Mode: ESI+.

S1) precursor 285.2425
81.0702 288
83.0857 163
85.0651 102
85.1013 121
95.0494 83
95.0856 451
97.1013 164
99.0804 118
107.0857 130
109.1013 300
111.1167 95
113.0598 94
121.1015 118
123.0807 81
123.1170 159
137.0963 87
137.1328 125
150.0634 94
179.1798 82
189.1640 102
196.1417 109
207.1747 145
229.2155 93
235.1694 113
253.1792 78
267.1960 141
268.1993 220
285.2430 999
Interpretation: Composition C17H33O3+; not identified further. RT 10.0 min.
Annotated peaks: m/z 81.0702 C6H9+ | m/z 83.0857 C6H11+ | m/z 85.0651 C5H9O+ | m/z 85.1013 C6H13+ | m/z 95.0494 C6H7O+ | m/z 95.0856 C7H11+ | m/z 97.1013 C7H13+ | m/z 99.0804 C6H11O+ | m/z 107.0857 C8H11+ | m/z 109.1013 C8H13+ | m/z 111.1167 C8H15+ | m/z 113.0598 C6H9O2+ | m/z 121.1015 C9H13+ | m/z 123.0807 C8H11O+ | m/z 123.1170 C9H15+ | m/z 137.0963 C9H13O+ | m/z 137.1328 C10H17+ | m/z 179.1798 C13H23+ | m/z 189.1640 C14H21+ (loss of C3H12O3) | m/z 207.1747 C14H23O+ (loss of C3H10O2) | m/z 285.2430 precursor

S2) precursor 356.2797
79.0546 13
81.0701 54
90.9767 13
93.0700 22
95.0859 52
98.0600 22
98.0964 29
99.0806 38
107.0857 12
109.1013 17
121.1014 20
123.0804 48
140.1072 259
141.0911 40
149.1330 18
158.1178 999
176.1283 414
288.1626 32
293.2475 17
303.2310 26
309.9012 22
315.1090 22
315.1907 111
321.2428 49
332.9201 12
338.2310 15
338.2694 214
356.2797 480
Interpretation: Composition C20H38NO4+; not identified further. RT 9.9 min.
Annotated peaks: m/z 81.0701 C6H9+ | m/z 95.0859 C7H11+ | m/z 123.0804 C8H11O+ | m/z 140.1072 C8H14NO+ | m/z 141.0911 C8H13O2+ | m/z 158.1178 C8H16NO2+ | m/z 176.1283 C8H18NO3+ | m/z 321.2428 C20H33O3+ (loss of H2O + NH3) | m/z 338.2694 C20H36NO3+ (loss of H2O) | m/z 356.2797 precursor

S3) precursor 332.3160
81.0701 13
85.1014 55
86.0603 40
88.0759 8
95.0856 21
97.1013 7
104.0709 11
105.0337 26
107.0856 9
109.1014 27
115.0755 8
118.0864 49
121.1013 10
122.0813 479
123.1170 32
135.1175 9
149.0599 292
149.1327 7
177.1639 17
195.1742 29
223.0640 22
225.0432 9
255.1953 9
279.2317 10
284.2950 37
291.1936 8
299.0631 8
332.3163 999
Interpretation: Ion formula probably C19H42NO3+. RT 9.9 min.
Annotated peaks: m/z 85.1014 C6H13+ | m/z 86.0603 C4H8NO+ | m/z 95.0856 C7H11+ | m/z 109.1014 C8H13+ | m/z 118.0864 C5H12NO2+ | m/z 122.0813 C4H12NO3+ | m/z 123.1170 C9H15+ | m/z 284.2950 C18H38NO+ (loss of CH4O2) | m/z 332.3163 precursor

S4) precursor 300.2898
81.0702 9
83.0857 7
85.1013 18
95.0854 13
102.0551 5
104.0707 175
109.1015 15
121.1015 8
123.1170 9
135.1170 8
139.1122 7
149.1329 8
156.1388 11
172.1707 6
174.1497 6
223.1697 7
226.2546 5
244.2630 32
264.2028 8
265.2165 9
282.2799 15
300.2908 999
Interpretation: Ion C18H38NO2+, likely [M+H]+ of C18H37NO2; structure open. RT 9.9 min.
Annotated peaks: m/z 81.0702 C6H9+ | m/z 85.1013 C6H13+ | m/z 95.0854 C7H11+ | m/z 104.0707 C4H10NO2+ | m/z 109.1015 C8H13+ | m/z 121.1015 C9H13+ | m/z 123.1170 C9H15+ | m/z 135.1170 C10H15+ | m/z 139.1122 C9H15O+ | m/z 149.1329 C11H17+ | m/z 156.1388 C9H18NO+ | m/z 244.2630 C15H34NO+ (loss of C3H4O) | m/z 282.2799 C18H36NO+ (loss of H2O) | m/z 300.2908 precursor

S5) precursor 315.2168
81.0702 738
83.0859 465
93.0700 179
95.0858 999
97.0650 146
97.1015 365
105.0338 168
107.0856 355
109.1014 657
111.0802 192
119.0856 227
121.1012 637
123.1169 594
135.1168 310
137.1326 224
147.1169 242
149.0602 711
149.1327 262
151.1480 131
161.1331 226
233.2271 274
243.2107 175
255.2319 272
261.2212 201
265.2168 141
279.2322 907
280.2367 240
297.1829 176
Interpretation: Composition C17H31O5+; not identified further. RT 10.0 min.
Annotated peaks: m/z 81.0702 C6H9+ | m/z 83.0859 C6H11+ | m/z 93.0700 C7H9+ | m/z 95.0858 C7H11+ | m/z 97.0650 C6H9O+ | m/z 97.1015 C7H13+ | m/z 105.0338 C7H5O+ | m/z 107.0856 C8H11+ | m/z 109.1014 C8H13+ | m/z 111.0802 C7H11O+ | m/z 119.0856 C9H11+ | m/z 121.1012 C9H13+ | m/z 123.1169 C9H15+ | m/z 135.1168 C10H15+ | m/z 137.1326 C10H17+ | m/z 147.1169 C11H15+ | m/z 149.0602 C9H9O2+ | m/z 149.1327 C11H17+ | m/z 151.1480 C11H19+ | m/z 161.1331 C12H17+

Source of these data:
Source given for the study: environmental samples
Instrument: Q Exactive
Preparation in this study: Seawater (200 L) filtered, acidified, solid phase extracted (PPL), eluted; analysed by LC-MS/MS in positive mode, data-dependent acquisition, Q Exactive.
Material: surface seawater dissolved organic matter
Extract: solid phase extraction (PPL)
Setting: pier surface seawater
Project: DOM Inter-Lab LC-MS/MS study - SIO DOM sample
Tags: DOM, LC-MS/MS, Inter-Lab comparison
MassIVE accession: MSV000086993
